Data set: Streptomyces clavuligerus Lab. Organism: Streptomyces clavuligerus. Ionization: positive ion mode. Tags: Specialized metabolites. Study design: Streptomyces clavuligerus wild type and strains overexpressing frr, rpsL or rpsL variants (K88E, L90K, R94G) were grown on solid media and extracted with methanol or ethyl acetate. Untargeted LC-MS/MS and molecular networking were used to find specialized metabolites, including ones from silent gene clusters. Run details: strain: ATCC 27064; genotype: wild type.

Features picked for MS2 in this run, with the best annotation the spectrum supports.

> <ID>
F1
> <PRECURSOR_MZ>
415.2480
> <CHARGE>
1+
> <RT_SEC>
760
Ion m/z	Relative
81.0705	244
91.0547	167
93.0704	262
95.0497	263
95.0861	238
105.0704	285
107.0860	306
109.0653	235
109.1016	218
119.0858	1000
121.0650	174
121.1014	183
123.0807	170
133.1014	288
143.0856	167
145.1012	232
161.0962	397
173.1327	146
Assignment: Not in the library, but it fragments like Atranone B (COC1=C(C(C)C)C2CC=C(C)C3OC(C)(O)C4C(=O)OC(=C(C)CCC2(C)OC1=O)C34) offset by -31.9898 = -O2. Ion C25H35O5+, neutral C25H34O5. Treat the relationship as a lead only.
Assigned peaks: 161.0962 C11H13O+ | 145.1012 C11H13+ | 143.0856 C11H11+ | 133.1014 C10H13+ | 123.0807 C8H11O+ | 121.1014 C9H13+ | 121.0650 C8H9O+ | 119.0858 C9H11+ | 109.1016 C8H13+ | 109.0653 C7H9O+ | 107.0860 C8H11+ | 105.0704 C8H9+ | 95.0861 C7H11+ | 95.0497 C6H7O+ | 93.0704 C7H9+ | 91.0547 C7H7+ | 81.0705 C6H9+

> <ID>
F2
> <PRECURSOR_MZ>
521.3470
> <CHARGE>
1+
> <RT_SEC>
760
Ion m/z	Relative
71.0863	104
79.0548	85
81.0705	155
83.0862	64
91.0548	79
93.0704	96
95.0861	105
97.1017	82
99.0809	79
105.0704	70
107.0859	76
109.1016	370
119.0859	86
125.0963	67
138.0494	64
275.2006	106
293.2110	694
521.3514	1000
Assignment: No annotation.

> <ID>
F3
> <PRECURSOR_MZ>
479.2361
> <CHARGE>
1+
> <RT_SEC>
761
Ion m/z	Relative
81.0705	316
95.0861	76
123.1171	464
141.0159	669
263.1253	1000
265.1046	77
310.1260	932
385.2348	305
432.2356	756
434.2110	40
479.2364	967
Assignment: C22H36N2NaO8+; most likely C22H36N2O8 as [M+Na]+. No structure assigned. Class: Prenol lipids.
Assigned peaks: 479.2364 precursor | 385.2348 C19H33N2O6+ (C3H3NaO2 lost) | 310.1260 C13H21NNaO6+ | 265.1046 C12H18NaO5+ | 263.1253 C13H20NaO4+ | 141.0159 C4H6NaO4+ | 123.1171 C9H15+ | 95.0861 C7H11+ | 81.0705 C6H9+

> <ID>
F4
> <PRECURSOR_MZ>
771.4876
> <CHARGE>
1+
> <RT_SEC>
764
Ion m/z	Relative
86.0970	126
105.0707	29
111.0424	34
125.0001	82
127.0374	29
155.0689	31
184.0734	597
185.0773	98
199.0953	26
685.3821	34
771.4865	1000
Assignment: Unknown.

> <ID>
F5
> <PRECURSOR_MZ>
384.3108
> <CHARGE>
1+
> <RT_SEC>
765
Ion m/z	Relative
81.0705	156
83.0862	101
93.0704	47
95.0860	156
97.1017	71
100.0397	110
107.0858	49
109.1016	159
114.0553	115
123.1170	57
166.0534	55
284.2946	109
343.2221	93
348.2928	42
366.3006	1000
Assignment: The ion is C22H42NO4+.
Assigned peaks: 366.3006 C22H40NO3+ (H2O lost) | 284.2946 C18H38NO+ | 123.1170 C9H15+ | 114.0553 C5H8NO2+ | 109.1016 C8H13+ | 107.0858 C8H11+ | 100.0397 C4H6NO2+ | 97.1017 C7H13+ | 95.0860 C7H11+ | 93.0704 C7H9+ | 83.0862 C6H11+ | 81.0705 C6H9+

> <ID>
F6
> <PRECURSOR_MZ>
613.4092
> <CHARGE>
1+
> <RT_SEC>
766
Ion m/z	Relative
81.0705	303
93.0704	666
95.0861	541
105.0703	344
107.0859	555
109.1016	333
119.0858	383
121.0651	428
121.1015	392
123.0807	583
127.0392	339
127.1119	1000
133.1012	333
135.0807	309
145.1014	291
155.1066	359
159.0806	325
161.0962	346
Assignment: C37H57O7+; most likely C37H56O7 as [M+H]+. No structure assigned.
Assigned peaks: 161.0962 C11H13O+ | 159.0806 C11H11O+ | 155.1066 C9H15O2+ | 145.1014 C11H13+ | 135.0807 C9H11O+ | 133.1012 C10H13+ | 127.1119 C8H15O+ | 127.0392 C6H7O3+ | 123.0807 C8H11O+ | 121.1015 C9H13+ | 121.0651 C8H9O+ | 119.0858 C9H11+ | 109.1016 C8H13+ | 107.0859 C8H11+ | 105.0703 C8H9+ | 95.0861 C7H11+ | 93.0704 C7H9+ | 81.0705 C6H9+

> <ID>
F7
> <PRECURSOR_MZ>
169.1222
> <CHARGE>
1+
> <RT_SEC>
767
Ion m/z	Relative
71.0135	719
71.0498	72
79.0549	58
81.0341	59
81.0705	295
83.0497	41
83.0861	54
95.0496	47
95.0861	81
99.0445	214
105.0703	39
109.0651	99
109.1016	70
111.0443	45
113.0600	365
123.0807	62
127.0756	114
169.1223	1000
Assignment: C10H17O2+; most likely C10H16O2 as [M+H]+. No structure assigned.
Assigned peaks: 169.1223 precursor | 127.0756 C7H11O2+ (C3H6 lost) | 123.0807 C8H11O+ (C2H6O lost) | 113.0600 C6H9O2+ (C4H8 lost) | 111.0443 C6H7O2+ (C4H10 lost) | 109.1016 C8H13+ (C2H4O2 lost) | 109.0651 C7H9O+ (C3H8O lost) | 105.0703 C8H9+ (C2H8O2 lost) | 99.0445 C5H7O2+ (C5H10 lost) | 95.0861 C7H11+ (C3H6O2 lost) | 95.0496 C6H7O+ (C4H10O lost) | 83.0861 C6H11+ (C4H6O2 lost) | 83.0497 C5H7O+ (C5H10O lost) | 81.0705 C6H9+ (C4H8O2 lost) | 81.0341 C5H5O+ (C5H12O lost) | 79.0549 C6H7+ (C4H10O2 lost) | 71.0498 C4H7O+ (C6H10O lost) | 71.0135 C3H3O2+ (C7H14 lost)

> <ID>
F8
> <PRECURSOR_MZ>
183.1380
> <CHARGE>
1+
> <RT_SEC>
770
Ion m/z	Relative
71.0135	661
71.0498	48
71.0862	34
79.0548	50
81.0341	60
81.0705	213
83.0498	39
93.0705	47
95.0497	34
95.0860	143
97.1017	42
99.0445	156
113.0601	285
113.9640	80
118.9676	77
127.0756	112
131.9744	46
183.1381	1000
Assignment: C11H19O2+; most likely C11H18O2 as [M+H]+. No structure assigned.
Candidates for C11H18O2 [M+H]+, with the chance of each: 2-hexyl-2,3-dihydropyran-4-one, CCCCCCC1CC(=O)C=CO1, p=0.14 | not listed, p=0.86
Assigned peaks: 183.1381 precursor | 127.0756 C7H11O2+ (C4H8 lost) | 113.0601 C6H9O2+ (C5H10 lost) | 99.0445 C5H7O2+ (C6H12 lost) | 97.1017 C7H13+ (C4H6O2 lost) | 95.0860 C7H11+ (C4H8O2 lost) | 95.0497 C6H7O+ (C5H12O lost) | 93.0705 C7H9+ (C4H10O2 lost) | 83.0498 C5H7O+ | 81.0705 C6H9+ | 81.0341 C5H5O+ | 79.0548 C6H7+ | 71.0862 C5H11+ | 71.0498 C4H7O+ | 71.0135 C3H3O2+

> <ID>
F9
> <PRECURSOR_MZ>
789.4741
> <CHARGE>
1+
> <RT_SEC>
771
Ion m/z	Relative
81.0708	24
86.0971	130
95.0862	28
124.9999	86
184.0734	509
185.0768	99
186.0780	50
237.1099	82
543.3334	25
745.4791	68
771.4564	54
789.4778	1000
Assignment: Unassigned.

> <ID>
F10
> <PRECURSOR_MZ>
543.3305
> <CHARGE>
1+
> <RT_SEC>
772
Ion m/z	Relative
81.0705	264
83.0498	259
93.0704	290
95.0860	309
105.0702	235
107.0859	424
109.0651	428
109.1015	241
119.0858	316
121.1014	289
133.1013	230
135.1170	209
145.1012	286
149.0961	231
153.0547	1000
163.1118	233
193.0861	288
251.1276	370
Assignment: The ion is C32H47O7+.
Assigned peaks: 251.1276 C14H19O4+ | 193.0861 C11H13O3+ | 163.1118 C11H15O+ | 153.0547 C8H9O3+ | 149.0961 C10H13O+ | 145.1012 C11H13+ | 135.1170 C10H15+ | 133.1013 C10H13+ | 121.1014 C9H13+ | 119.0858 C9H11+ | 109.1015 C8H13+ | 109.0651 C7H9O+ | 107.0859 C8H11+ | 105.0702 C8H9+ | 95.0860 C7H11+ | 93.0704 C7H9+ | 83.0498 C5H7O+ | 81.0705 C6H9+

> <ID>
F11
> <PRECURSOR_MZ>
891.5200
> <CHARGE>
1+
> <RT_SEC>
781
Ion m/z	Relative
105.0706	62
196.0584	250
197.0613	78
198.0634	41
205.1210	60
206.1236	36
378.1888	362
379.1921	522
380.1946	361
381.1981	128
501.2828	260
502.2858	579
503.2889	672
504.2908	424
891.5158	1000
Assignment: No confident match or formula.

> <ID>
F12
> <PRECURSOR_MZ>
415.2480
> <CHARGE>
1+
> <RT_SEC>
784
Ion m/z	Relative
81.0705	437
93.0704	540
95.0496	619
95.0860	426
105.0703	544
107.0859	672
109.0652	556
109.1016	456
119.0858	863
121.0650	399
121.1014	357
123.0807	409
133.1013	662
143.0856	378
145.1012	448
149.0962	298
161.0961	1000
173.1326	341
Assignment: The ion is C25H35O5+.
Assigned peaks: 173.1326 C13H17+ | 161.0961 C11H13O+ | 149.0962 C10H13O+ | 145.1012 C11H13+ | 143.0856 C11H11+ | 133.1013 C10H13+ | 123.0807 C8H11O+ | 121.1014 C9H13+ | 121.0650 C8H9O+ | 119.0858 C9H11+ | 109.1016 C8H13+ | 109.0652 C7H9O+ | 107.0859 C8H11+ | 105.0703 C8H9+ | 95.0860 C7H11+ | 95.0496 C6H7O+ | 93.0704 C7H9+ | 81.0705 C6H9+

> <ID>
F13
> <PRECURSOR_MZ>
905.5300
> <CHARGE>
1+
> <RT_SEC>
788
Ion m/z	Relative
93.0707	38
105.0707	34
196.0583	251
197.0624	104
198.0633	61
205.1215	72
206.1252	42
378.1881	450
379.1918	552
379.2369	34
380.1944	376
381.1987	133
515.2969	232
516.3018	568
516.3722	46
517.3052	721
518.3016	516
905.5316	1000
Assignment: Unassigned.

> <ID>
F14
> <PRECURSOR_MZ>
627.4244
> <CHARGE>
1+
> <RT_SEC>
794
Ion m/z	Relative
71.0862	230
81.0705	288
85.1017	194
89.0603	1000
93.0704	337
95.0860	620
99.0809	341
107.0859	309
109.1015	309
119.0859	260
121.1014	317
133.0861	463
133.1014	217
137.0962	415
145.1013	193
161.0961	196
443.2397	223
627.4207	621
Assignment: Unassigned.

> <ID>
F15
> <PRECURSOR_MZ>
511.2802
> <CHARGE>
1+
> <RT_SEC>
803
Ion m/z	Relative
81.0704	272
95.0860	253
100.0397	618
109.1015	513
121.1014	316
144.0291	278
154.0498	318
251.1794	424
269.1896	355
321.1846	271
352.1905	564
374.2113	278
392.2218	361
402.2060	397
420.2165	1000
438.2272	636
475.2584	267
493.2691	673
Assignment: The ion is C29H39N2O6+.
Assigned peaks: 493.2691 C29H37N2O5+ (H2O lost) | 475.2584 C29H35N2O4+ (2 H2O lost) | 438.2272 C26H32NO5+ (C3H7NO lost) | 420.2165 C26H30NO4+ (C3H9NO2 lost) | 402.2060 C26H28NO3+ | 392.2218 C25H30NO3+ | 374.2113 C25H28NO2+ | 352.1905 C22H26NO3+ | 321.1846 C22H25O2+ | 269.1896 C19H25O+ | 251.1794 C19H23+ | 154.0498 C7H8NO3+ | 144.0291 C5H6NO4+ | 121.1014 C9H13+ | 109.1015 C8H13+ | 100.0397 C4H6NO2+ | 95.0860 C7H11+ | 81.0704 C6H9+

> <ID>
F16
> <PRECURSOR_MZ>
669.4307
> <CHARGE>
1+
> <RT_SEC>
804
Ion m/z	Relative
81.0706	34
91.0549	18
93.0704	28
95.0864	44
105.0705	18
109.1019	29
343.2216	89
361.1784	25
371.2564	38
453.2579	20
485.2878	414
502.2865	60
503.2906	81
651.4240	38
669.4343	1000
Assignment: Unassigned.

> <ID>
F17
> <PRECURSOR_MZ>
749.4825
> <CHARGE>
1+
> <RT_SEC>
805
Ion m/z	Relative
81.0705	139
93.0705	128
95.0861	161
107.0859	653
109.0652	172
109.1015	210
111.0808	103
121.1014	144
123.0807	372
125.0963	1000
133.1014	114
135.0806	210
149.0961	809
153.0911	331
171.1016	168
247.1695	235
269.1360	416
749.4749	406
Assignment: The ion is C42H69O11+.
Assigned peaks: 247.1695 C16H23O2+ | 171.1016 C9H15O3+ | 153.0911 C9H13O2+ | 149.0961 C10H13O+ | 135.0806 C9H11O+ | 133.1014 C10H13+ | 125.0963 C8H13O+ | 123.0807 C8H11O+ | 121.1014 C9H13+ | 111.0808 C7H11O+ | 109.1015 C8H13+ | 109.0652 C7H9O+ | 107.0859 C8H11+ | 95.0861 C7H11+ | 93.0705 C7H9+ | 81.0705 C6H9+

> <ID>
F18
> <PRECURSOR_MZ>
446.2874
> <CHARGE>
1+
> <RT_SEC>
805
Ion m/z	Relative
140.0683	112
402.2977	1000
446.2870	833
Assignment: C24H41NNaO5+; most likely C24H41NO5 as [M+Na]+. No structure assigned.
Assigned peaks: 446.2870 precursor | 402.2977 C23H41NNaO3+ (CO2 lost) | 140.0683 C5H11NNaO2+

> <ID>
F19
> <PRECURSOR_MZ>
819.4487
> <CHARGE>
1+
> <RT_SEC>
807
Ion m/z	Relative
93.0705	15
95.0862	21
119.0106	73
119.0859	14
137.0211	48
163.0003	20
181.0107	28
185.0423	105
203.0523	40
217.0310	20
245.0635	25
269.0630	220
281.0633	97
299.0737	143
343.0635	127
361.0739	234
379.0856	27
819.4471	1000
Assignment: C42H68NaO14+; most likely C42H68O14 as [M+Na]+. No structure assigned. Class: Prenol lipids.
Candidates for C42H68O14 [M+Na]+, with the chance of each: Soyasaponin III, CC1(C)CC(O)C2(C)CCC3(C)C(=CCC4C5(C)CCC(OC6OC(C(=O)O)C(O)C(O)C6OC6OC(CO)C(O)C(O)C6O)C(C)(CO)C5CCC43C)C2C1, p=0.47 | CC1(C)CCC2(CO)C(O)CC3(C)C(=CCC4C5(C)CCC(OC6OC(C(=O)O)C(O)C(O)C6OC6OC(CO)C(O)C(O)C6O)C(C)(C)C5CCC43C)C2C1, p=0.05 | CC1(C)CCC2(C(=O)O)CCC3(C)C(CCC4C5(C)CCCC(C)(OC6OC(C(=O)O)C(O)C(O)C6OC6OC(CO)C(O)C(O)C6O)C5CCC43C)C2(C)C1, p=0.04 | not listed, p=0.44
Assigned peaks: 819.4471 precursor | 379.0856 C12H20NaO12+ | 361.0739 C12H18NaO11+ | 343.0635 C12H16NaO10+ | 299.0737 C11H16NaO8+ | 281.0633 C11H14NaO7+ | 269.0630 C10H14NaO7+ | 245.0635 C8H14NaO7+ | 203.0523 C6H12NaO6+ | 185.0423 C6H10NaO5+ | 181.0107 C6H6NaO5+ | 163.0003 C6H4NaO4+ | 137.0211 C5H6NaO3+ | 119.0859 C9H11+ | 119.0106 C5H4NaO2+ | 95.0862 C7H11+ | 93.0705 C7H9+

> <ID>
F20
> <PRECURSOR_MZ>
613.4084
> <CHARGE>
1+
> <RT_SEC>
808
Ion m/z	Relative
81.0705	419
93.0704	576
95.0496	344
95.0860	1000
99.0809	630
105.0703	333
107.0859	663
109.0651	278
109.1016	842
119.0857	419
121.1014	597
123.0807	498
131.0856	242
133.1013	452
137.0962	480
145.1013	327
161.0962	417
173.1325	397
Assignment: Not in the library, but it fragments like carbenoxolone (CC1(C(=O)O)CCC2(C)CCC3(C)C(=CC(=O)C4C5(C)CCC(OC(=O)CCC(=O)O)C(C)(C)C5CCC43C)C2C1) offset by +42.0470 = +C3H6. Formula C37H56O7, [M+H]+. The scaffold is a hypothesis.
Assigned peaks: 173.1325 C13H17+ | 161.0962 C11H13O+ | 145.1013 C11H13+ | 137.0962 C9H13O+ | 133.1013 C10H13+ | 131.0856 C10H11+ | 123.0807 C8H11O+ | 121.1014 C9H13+ | 119.0857 C9H11+ | 109.1016 C8H13+ | 109.0651 C7H9O+ | 107.0859 C8H11+ | 105.0703 C8H9+ | 95.0860 C7H11+ | 95.0496 C6H7O+ | 93.0704 C7H9+ | 81.0705 C6H9+

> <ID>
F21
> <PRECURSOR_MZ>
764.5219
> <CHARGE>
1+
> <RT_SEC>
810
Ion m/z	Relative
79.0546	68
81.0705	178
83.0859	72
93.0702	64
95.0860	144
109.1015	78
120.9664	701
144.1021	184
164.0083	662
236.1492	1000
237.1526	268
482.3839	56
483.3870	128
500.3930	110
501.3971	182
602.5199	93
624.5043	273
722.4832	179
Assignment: Lipid PE 36:3 (C41H76NO8P, [M+Na]+); chains and positions are not fixed.
Assigned peaks: 482.3839 C28H52NO5+ | 236.1492 C10H22NO5+ | 164.0083 C2H8NNaO4P+ | 144.1021 C7H14NO2+ | 109.1015 C8H13+ | 95.0860 C7H11+ | 93.0702 C7H9+ | 83.0859 C6H11+ | 81.0705 C6H9+ | 79.0546 C6H7+

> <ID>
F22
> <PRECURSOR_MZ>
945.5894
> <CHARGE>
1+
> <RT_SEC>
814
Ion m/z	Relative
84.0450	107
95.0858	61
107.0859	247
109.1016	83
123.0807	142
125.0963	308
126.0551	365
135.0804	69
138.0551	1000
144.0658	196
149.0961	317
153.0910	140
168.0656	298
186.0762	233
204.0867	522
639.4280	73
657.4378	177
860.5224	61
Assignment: C48H85N2O16+; most likely C48H81NO16 as [M+NH4]+. No structure assigned. Class: Organooxygen compounds.
Assigned peaks: 204.0867 C8H14NO5+ | 186.0762 C8H12NO4+ | 168.0656 C8H10NO3+ | 153.0910 C9H13O2+ | 149.0961 C10H13O+ | 144.0658 C6H10NO3+ | 138.0551 C7H8NO2+ | 135.0804 C9H11O+ | 126.0551 C6H8NO2+ | 125.0963 C8H13O+ | 123.0807 C8H11O+ | 109.1016 C8H13+ | 107.0859 C8H11+ | 95.0858 C7H11+ | 84.0450 C4H6NO+

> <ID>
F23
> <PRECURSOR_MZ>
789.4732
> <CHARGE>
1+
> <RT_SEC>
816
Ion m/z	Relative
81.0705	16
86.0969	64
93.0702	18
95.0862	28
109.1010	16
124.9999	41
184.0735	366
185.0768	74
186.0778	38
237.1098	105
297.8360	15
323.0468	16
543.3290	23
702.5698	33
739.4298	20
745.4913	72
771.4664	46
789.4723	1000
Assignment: Unknown.

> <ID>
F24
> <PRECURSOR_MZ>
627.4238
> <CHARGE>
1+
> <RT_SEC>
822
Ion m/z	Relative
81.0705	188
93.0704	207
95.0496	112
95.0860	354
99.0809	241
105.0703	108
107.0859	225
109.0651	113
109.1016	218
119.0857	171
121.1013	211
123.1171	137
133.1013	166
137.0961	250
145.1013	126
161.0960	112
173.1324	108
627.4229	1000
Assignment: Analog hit: carbenoxolone | CC1(C(=O)O)CCC2(C)CCC3(C)C(=CC(=O)C4C5(C)CCC(OC(=O)CCC(=O)O)C(C)(C)C5CCC43C)C2C1 | [M+H]+ | delta +56.0626 | +C4H8. That gives C38H58O7 ([M+H]+). The scaffold is a hypothesis.
Assigned peaks: 627.4229 precursor | 173.1324 C13H17+ | 161.0960 C11H13O+ | 145.1013 C11H13+ | 133.1013 C10H13+ | 123.1171 C9H15+ | 121.1013 C9H13+ | 119.0857 C9H11+ | 109.1016 C8H13+ | 109.0651 C7H9O+ | 107.0859 C8H11+ | 105.0703 C8H9+ | 95.0860 C7H11+ | 95.0496 C6H7O+ | 93.0704 C7H9+ | 81.0705 C6H9+

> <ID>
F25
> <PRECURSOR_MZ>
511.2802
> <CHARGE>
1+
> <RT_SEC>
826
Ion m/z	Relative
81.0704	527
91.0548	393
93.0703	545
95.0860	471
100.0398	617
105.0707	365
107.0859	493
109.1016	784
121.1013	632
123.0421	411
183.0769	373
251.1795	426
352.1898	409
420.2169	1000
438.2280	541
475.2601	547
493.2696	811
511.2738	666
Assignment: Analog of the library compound (CC(=O)C1C(C)CC2C1C=CC1C3CC=CC(=O)NCCC(O)c4[nH]c(O)c(c4O)C(=O)C=CC3CC12); mass difference +2.0157, +H2. Likely C29H38N2O6, observed as [M+H]+. Probably two more hydrogens (a reduced form); the site is not known. The formula is firmer than the structure.
Assigned peaks: 493.2696 C29H37N2O5+ (H2O lost) | 475.2601 C29H35N2O4+ (2 H2O lost) | 438.2280 C26H32NO5+ (C3H7NO lost) | 420.2169 C26H30NO4+ (C3H9NO2 lost) | 251.1795 C19H23+ | 183.0769 C8H11N2O3+ | 121.1013 C9H13+ | 109.1016 C8H13+ | 107.0859 C8H11+ | 105.0707 C8H9+ | 100.0398 C4H6NO2+ | 95.0860 C7H11+ | 93.0703 C7H9+ | 91.0548 C7H7+ | 81.0704 C6H9+

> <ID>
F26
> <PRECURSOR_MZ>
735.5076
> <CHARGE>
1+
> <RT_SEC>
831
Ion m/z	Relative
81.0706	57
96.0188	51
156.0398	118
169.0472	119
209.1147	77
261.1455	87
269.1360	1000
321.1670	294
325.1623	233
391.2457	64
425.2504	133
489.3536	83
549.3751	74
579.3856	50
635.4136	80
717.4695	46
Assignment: Unassigned.

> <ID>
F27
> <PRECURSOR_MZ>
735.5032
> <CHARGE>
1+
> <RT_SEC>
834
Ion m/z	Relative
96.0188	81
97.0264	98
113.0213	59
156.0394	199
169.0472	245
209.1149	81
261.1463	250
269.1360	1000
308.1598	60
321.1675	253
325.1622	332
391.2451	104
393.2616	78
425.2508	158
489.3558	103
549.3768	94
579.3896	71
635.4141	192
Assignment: No annotation.

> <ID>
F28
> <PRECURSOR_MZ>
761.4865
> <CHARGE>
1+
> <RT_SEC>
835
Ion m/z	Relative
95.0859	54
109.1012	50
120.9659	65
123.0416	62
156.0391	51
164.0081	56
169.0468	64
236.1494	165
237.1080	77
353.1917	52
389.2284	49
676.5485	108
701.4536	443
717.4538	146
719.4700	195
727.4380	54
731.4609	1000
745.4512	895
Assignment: Not annotated.

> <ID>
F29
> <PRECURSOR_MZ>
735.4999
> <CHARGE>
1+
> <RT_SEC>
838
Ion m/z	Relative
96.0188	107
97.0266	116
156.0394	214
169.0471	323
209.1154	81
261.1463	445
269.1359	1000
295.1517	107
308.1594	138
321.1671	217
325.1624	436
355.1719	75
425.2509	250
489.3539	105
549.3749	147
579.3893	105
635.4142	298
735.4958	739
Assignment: No confident match or formula.
